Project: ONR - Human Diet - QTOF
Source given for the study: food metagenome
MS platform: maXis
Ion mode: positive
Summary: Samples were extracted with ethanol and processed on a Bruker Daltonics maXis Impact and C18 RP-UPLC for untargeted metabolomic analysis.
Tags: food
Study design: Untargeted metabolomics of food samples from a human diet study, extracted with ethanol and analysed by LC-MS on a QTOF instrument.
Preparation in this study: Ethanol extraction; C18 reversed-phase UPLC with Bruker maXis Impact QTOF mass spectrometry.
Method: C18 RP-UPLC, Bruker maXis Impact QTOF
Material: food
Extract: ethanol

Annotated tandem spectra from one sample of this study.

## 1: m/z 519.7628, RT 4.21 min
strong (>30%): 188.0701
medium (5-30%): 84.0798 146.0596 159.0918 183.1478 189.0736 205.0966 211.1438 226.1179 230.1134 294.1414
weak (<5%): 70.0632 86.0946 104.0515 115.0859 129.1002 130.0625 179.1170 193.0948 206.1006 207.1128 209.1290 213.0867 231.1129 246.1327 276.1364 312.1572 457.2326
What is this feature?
Unknown.

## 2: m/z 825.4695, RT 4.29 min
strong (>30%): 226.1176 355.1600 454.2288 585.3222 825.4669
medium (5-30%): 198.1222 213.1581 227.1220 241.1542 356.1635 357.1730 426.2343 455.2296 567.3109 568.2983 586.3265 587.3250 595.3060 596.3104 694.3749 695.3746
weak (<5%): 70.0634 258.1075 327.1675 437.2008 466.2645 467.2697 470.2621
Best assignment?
Unassigned.

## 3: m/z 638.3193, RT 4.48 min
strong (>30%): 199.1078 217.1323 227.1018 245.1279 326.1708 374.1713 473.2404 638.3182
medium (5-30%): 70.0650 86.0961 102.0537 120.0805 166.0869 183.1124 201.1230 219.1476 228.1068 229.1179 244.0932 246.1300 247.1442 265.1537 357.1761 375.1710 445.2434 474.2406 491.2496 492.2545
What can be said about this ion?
Likely formula C33H43N5O8 ([M+H]+, ion C33H44N5O8+).
Candidates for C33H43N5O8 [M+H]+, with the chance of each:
CC(C)C(NC(=O)C(CCC(=O)O)NC(=O)C1CCCN1C(=O)C(N)Cc1ccccc1)C(=O)NC(Cc1ccccc1)C(=O)O (in silico), p=0.22
other, p=0.78
Peak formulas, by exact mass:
638.3182: C33H44N5O8+ (precursor)
375.1710: C23H23N2O3+
357.1761: C15H25N4O6+
265.1537: C14H21N2O3+
247.1442: C14H19N2O2+
245.1279: C14H17N2O2+
229.1179: C10H17N2O4+
227.1018: C10H15N2O4+
219.1476: C13H19N2O+
217.1323: C13H17N2O+
201.1230: C9H17N2O3+
199.1078: C9H15N2O3+
183.1124: C9H15N2O2+
120.0805: C8H10N+
102.0537: C4H8NO2+
86.0961: C5H12N+
70.0650: C4H8N+

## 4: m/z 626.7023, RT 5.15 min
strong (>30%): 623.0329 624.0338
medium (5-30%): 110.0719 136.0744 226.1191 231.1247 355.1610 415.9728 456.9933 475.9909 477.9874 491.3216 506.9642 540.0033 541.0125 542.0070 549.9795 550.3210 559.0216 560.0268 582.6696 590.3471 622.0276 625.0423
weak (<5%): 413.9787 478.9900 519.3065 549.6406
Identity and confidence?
Unassigned.

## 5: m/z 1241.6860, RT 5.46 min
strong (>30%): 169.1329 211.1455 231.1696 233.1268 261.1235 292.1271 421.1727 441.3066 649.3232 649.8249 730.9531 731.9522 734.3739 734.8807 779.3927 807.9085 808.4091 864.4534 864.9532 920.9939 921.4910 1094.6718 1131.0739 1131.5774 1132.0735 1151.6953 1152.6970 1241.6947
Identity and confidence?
No confident match or formula.

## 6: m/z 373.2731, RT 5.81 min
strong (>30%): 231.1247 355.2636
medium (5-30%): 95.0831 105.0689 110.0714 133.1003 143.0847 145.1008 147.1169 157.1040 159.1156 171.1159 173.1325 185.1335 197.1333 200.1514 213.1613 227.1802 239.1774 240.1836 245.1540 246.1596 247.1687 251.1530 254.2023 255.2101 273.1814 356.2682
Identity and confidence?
[M+H-2H2O]+ of C24H40O5: cholic acid, CC(CCC(=O)O)C1CCC2C3C(O)CC4CC(O)CCC4(C)C3CC(O)C12C, or an isomer much like it.
Candidates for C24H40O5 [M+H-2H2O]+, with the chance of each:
cholic acid, CC(CCC(=O)O)C1CCC2C3C(O)CC4CC(O)CCC4(C)C3CC(O)C12C, p=0.48
CC(CCC(=O)O)C1C(O)CC2C3C(O)CC4CCCCC4(C)C3CC(O)C21C, p=0.09
3alpha,12alpha,15alpha-Trihydroxy-5beta-cholan-24-oic Acid, CC(CCC(=O)O)C1CC(O)C2C3CCC4CC(O)CCC4(C)C3CC(O)C12C, p=0.05
CC(CCC(=O)O)C1CC2C3C(O)CC4CC(O)CCC4(C)C3CC(O)C2(C)C1, p=0.05
other, p=0.33
Peak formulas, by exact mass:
355.2636: C24H35O2+ loss of H2O
255.2101: C19H27+ loss of C5H10O3
254.2023: C19H26+•
247.1687: C16H23O2+ loss of C8H14O
246.1596: C16H22O2+•
245.1540: C16H21O2+ loss of C8H16O
239.1774: C18H23+ loss of C6H14O3
213.1613: C16H21+ loss of C8H16O3
173.1325: C13H17+
171.1159: C13H15+
159.1156: C12H15+
147.1169: C11H15+
145.1008: C11H13+
143.0847: C11H11+
133.1003: C10H13+
105.0689: C8H9+

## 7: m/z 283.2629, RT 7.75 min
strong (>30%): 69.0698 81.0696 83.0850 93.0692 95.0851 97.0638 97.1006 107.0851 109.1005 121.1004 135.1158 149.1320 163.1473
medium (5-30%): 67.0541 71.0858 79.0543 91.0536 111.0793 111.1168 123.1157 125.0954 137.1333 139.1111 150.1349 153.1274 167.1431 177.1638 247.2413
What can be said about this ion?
Likely formula C18H34O2 ([M+H]+, ion C18H35O2+).
Peak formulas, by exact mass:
247.2413: C18H31+ loss of 2 H2O
167.1431: C11H19O+ loss of C7H16O
153.1274: C10H17O+ loss of C8H18O
149.1320: C11H17+ loss of C7H18O2
139.1111: C9H15O+ loss of C9H20O
135.1158: C10H15+ loss of C8H20O2
125.0954: C8H13O+ loss of C10H22O
123.1157: C9H15+ loss of C9H20O2
121.1004: C9H13+ loss of C9H22O2
111.1168: C8H15+ loss of C10H20O2
111.0793: C7H11O+ loss of C11H24O
109.1005: C8H13+ loss of C10H22O2
107.0851: C8H11+ loss of C10H24O2
97.1006: C7H13+ loss of C11H22O2
97.0638: C6H9O+ loss of C12H26O
95.0851: C7H11+ loss of C11H24O2
93.0692: C7H9+ loss of C11H26O2
91.0536: C7H7+ loss of C11H28O2
83.0850: C6H11+
81.0696: C6H9+
79.0543: C6H7+
71.0858: C5H11+
69.0698: C5H9+
67.0541: C5H7+

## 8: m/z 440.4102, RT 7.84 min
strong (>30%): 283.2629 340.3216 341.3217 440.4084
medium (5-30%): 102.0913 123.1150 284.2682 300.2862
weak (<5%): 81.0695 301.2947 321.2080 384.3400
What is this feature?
Likely formula C27H53NO3 ([M+H]+, ion C27H54NO3+).
Candidates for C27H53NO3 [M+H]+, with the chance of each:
CCCCCCCCCCCCCCCC(=O)OCCN1C(C)(C)CC(O)CC1(C)C (in silico), p=0.20
other, p=0.80
Peak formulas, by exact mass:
440.4084: C27H54NO3+ (precursor)
340.3216: C21H42NO2+ loss of C6H12O
300.2862: C18H38NO2+ loss of C9H16O
283.2629: C18H35O2+ loss of C9H19NO
102.0913: C5H12NO+
81.0695: C6H9+

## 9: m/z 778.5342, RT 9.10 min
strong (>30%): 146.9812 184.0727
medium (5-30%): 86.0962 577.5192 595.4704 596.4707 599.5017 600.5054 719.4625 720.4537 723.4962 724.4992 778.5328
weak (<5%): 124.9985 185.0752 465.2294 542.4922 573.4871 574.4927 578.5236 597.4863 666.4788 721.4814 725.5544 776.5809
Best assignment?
[M+H]+ of PC 36:6, C44H76NO8P.
Peak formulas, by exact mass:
778.5328: C44H77NO8P+ (precursor)
720.4537: C40H67NO8P+ loss of C4H10
719.4625: C41H68O8P+ loss of C3H9N
666.4788: C38H69NO6P+ loss of C6H8O2
599.5017: C39H67O4+ loss of C5H10NO4P
184.0727: C5H15NO4P+
86.0962: C5H12N+

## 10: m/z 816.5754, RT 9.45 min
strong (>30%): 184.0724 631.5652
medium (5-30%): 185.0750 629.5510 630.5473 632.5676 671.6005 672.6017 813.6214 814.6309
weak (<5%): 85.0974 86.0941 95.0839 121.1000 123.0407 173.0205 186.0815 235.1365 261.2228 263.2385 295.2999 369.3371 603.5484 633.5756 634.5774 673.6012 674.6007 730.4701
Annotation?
PS 38:2, C44H82NO10P, [M+H]+; phosphatidylserine by its class-specific fragments.
Peak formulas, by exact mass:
631.5652: C41H75O4+ loss of C3H8NO6P
629.5510: C41H73O4+ loss of C3H10NO6P

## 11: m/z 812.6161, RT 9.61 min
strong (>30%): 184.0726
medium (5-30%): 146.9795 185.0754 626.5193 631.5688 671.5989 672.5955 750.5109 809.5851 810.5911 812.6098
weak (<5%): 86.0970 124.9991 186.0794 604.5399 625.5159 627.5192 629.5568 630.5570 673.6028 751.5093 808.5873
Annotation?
Composition C46H87NO8P+; not identified further.
Peak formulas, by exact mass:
812.6098: C46H87NO8P+ (precursor)
184.0726: C5H15NO4P+
124.9991: C2H6O4P+

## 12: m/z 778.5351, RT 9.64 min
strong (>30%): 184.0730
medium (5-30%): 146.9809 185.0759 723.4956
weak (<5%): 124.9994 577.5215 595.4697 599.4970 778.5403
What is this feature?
[M+H]+ of PC 36:6, C44H76NO8P.
Peak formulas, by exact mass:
778.5403: C44H77NO8P+ (precursor)
599.4970: C39H67O4+ loss of C5H10NO4P
184.0730: C5H15NO4P+

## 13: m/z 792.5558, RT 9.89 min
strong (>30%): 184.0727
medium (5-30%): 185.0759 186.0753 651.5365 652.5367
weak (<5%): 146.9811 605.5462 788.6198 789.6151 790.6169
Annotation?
Composition C45H79NO8P+; not identified further.
Peak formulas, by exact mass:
184.0727: C5H15NO4P+

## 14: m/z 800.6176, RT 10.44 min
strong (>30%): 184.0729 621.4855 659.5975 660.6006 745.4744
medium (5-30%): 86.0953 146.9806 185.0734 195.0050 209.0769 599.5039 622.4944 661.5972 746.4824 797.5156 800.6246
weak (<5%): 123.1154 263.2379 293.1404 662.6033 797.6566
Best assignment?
Composition C45H87NO8P+; not identified further. Class: Glycerophospholipids.
Peak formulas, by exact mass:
660.6006: C39H83NO4P+ loss of C6H4O4
659.5975: C43H79O4+ loss of C2H8NO4P
622.4944: C37H69NO4P+ loss of C8H18O4
195.0050: C5H8O6P+
184.0729: C5H15NO4P+
123.1154: C9H15+
86.0953: C5H12N+
